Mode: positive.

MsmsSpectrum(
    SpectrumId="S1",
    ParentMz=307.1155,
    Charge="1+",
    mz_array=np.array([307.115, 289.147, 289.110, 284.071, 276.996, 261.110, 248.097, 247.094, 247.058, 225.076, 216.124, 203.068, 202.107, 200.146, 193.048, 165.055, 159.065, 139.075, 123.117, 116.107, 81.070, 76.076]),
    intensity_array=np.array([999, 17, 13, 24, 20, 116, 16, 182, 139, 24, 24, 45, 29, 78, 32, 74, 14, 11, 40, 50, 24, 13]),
    label=["precursor", "", "", "", "", "C13H18NaO4+ loss of CH2O2", "", "C12H16NaO4+ loss of C2H4O2", "C11H12NaO5+ loss of C3H8O", "C11H13O5+ loss of C3H7NaO", "", "C10H12NaO3+", "", "", "C8H10NaO4+", "C9H9O3+", "C7H11O4+", "C8H11O2+", "C9H15+", "", "C6H9+", ""]
)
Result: C14H20NaO6+; most likely C14H20O6 as [M+Na]+. No structure assigned. Observed at 3.1 min.
Ranked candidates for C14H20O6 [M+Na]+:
C=CC1C(O)OC=C(C(=O)OC)C1CC(=O)OCCC (in silico): 0.10
none of these: 0.90

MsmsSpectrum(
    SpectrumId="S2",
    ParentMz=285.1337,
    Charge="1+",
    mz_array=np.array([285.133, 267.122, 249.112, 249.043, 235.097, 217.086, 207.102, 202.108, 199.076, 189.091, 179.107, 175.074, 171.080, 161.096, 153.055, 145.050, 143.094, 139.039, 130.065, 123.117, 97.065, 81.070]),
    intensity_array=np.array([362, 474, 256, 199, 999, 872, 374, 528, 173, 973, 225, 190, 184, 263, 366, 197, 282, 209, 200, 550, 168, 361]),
    label=["precursor", "C14H19O5+ loss of H2O", "C14H17O4+ loss of 2 H2O", "", "C13H15O4+ loss of CH6O2", "C13H13O3+ loss of CH8O3", "C12H15O3+ loss of C2H6O3", "", "C13H11O2+ loss of CH10O4", "C12H13O2+ loss of C2H8O4", "C11H15O2+", "C11H11O2+", "C12H11O+", "C11H13O+", "C8H9O3+", "C6H9O4+", "", "C7H7O3+", "", "C9H15+", "C6H9O+", "C6H9+"]
)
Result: C14H21O6+ fits the precursor and fragments; [M+H]+ of C14H20O6. Structure not assigned. Observed at 3.1 min.

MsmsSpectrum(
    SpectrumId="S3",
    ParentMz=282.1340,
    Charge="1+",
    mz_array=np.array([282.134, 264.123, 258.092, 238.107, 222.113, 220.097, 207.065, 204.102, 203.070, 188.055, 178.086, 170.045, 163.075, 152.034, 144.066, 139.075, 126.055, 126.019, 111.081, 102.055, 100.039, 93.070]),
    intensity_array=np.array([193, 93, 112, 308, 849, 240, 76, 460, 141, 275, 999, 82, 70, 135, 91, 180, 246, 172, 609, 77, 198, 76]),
    label=["precursor", "C14H18NO4+ loss of H2O", "", "C12H16NO4+ loss of C2H4O", "C12H16NO3+ loss of C2H4O2", "C12H14NO3+ loss of C2H6O2", "C11H11O4+ loss of C3H9NO", "C12H14NO2+ loss of C2H6O3", "C12H11O3+ loss of C2H9NO2", "C7H10NO5+ loss of C7H10", "C10H12NO2+", "C7H8NO4+", "C10H11O2+", "C7H6NO3+", "C6H10NO3+", "C8H11O2+", "C6H8NO2+", "C5H4NO3+", "C7H11O+", "C4H8NO2+", "C4H6NO2+", "C7H9+"]
)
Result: C14H20NO5+; most likely C14H19NO5 as [M+H]+. No structure assigned. Observed at 3.1 min.

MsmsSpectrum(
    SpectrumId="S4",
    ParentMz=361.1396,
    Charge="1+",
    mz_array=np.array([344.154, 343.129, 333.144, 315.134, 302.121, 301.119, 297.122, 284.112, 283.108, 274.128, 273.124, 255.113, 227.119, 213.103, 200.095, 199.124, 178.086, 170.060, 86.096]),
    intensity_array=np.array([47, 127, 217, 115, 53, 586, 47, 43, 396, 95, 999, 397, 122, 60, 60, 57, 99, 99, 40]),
    label=["", "C18H19N2O5+ loss of H2O", "C17H21N2O5+ loss of CO", "C17H19N2O4+ loss of CH2O2", "", "C16H17N2O4+ loss of C2H4O2", "", "", "C16H15N2O3+ loss of C2H6O3", "", "C15H17N2O3+ loss of C3H4O3", "C15H15N2O2+", "C14H15N2O+", "C13H13N2O+", "", "C13H15N2+", "C10H12NO2+", "C11H8NO+", "C5H12N+"]
)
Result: C18H21N2O6+; most likely C18H20N2O6 as [M+H]+. No structure assigned. Observed at 3.1 min.
Ranked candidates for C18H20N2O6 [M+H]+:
CC1=C(CCC(=O)O)C(=Cc2[nH]c(C=O)c(C)c2CCC(=O)O)NC1=O (in silico): 0.09
Cc1c(-c2[nH]c(C=O)c(CCC(=O)O)c2C)[nH]c(C=O)c1CCC(=O)O (in silico): 0.03
Cc1c(C=O)[nH]c(-c2[nH]c(C=O)c(C)c2CCC(=O)O)c1CCC(=O)O (in silico): 0.03
none of these: 0.85

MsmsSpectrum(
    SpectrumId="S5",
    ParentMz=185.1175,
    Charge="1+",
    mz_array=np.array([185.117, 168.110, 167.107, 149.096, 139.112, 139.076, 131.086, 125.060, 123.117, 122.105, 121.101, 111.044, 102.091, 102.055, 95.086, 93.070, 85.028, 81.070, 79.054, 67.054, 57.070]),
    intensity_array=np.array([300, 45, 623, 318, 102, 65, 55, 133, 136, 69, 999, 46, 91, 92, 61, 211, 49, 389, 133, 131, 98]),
    label=["precursor", "", "C10H15O2+ loss of H2O", "C10H13O+ loss of 2 H2O", "C9H15O+ loss of CH2O2", "C8H11O2+ loss of C2H6O", "C10H11+ loss of 3 H2O", "C7H9O2+ loss of C3H8O", "C9H15+ loss of CH2O3", "", "C9H13+ loss of CH2O2 + H2O", "C6H7O2+ loss of C4H10O", "", "", "C7H11+ loss of C3H6O3", "C7H9+ loss of C3H8O3", "C4H5O2+", "C6H9+", "C6H7+", "C5H7+", "C4H9+"]
)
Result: C10H17O3+; most likely C10H16O3 as [M+H]+. No structure assigned. Observed at 3.1 min.

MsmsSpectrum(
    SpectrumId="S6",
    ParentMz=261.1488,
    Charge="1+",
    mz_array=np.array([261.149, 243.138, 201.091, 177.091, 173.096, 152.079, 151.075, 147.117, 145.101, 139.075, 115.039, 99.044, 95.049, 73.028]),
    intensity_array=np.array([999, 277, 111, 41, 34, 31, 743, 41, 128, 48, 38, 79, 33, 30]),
    label=["precursor", "C16H19O2+ loss of H2O", "C13H13O2+ loss of C3H8O", "C11H13O2+ loss of C5H8O", "C12H13O+ loss of C4H8O2", "", "C9H11O2+", "C11H15+", "C11H13+", "C8H11O2+", "C5H7O3+", "C5H7O2+", "C6H7O+", "C3H5O2+"]
)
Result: The ion is C16H21O3+. Observed at 3.1 min.

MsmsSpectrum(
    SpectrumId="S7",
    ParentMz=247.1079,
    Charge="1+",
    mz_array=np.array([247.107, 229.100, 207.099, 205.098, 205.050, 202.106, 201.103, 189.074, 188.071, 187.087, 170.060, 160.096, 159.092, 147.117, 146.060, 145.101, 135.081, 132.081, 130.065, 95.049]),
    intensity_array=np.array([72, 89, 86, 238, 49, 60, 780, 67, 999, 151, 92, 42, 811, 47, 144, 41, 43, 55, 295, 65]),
    label=["precursor", "", "", "C11H13N2O2+ loss of C2H2O", "", "", "C12H13N2O+ loss of CH2O2", "", "C11H10NO2+ (*C(Cc1c[nH]c2ccccc12)C(=O)O)", "C11H11N2O+ loss of C2H4O2", "C11H8NO+ loss of C2H7NO2", "", "C10H11N2+ tryptophan immonium", "", "C9H8NO+", "", "", "C9H10N+ (*Cc1c[nH]c2ccccc12)", "C9H8N+ indolylmethyl (quinolinium)", ""]
)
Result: Level 2: N-Acetyltryptophan | C13H14N2O3 | [M+H]+ | CC(=O)NC(Cc1c[nH]c2ccccc12)C(=O)O. Observed at 3.1 min.

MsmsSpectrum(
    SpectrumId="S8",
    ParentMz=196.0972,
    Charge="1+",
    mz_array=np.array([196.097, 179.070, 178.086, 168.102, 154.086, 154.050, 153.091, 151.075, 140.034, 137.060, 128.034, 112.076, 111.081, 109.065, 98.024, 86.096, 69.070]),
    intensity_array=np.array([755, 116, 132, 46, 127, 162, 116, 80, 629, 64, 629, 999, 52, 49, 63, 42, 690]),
    label=["precursor", "C10H11O3+ loss of NH3", "C10H12NO2+ loss of H2O", "C9H14NO2+ loss of CO", "C8H12NO2+ loss of C2H2O", "C7H8NO3+ loss of C3H6", "C9H13O2+ loss of HNCO", "C9H11O2+ loss of CH3NO", "C6H6NO3+ loss of C4H8", "C8H9O2+ loss of C2H5NO", "C5H6NO3+ loss of C5H8", "C6H10NO+ loss of C4H4O2", "C7H11O+ loss of C3H3NO2", "C7H9O+ loss of C3H5NO2", "C4H4NO2+ loss of C6H10O", "", "C5H9+"]
)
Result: The ion is C10H14NO3+. Observed at 3.1 min.

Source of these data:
Organism: Alternaria
Mass spectrometer: Q Exactive
Run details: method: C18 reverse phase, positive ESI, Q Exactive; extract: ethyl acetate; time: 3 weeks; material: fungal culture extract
Study: Chemical and Genetic Fungal Diversity
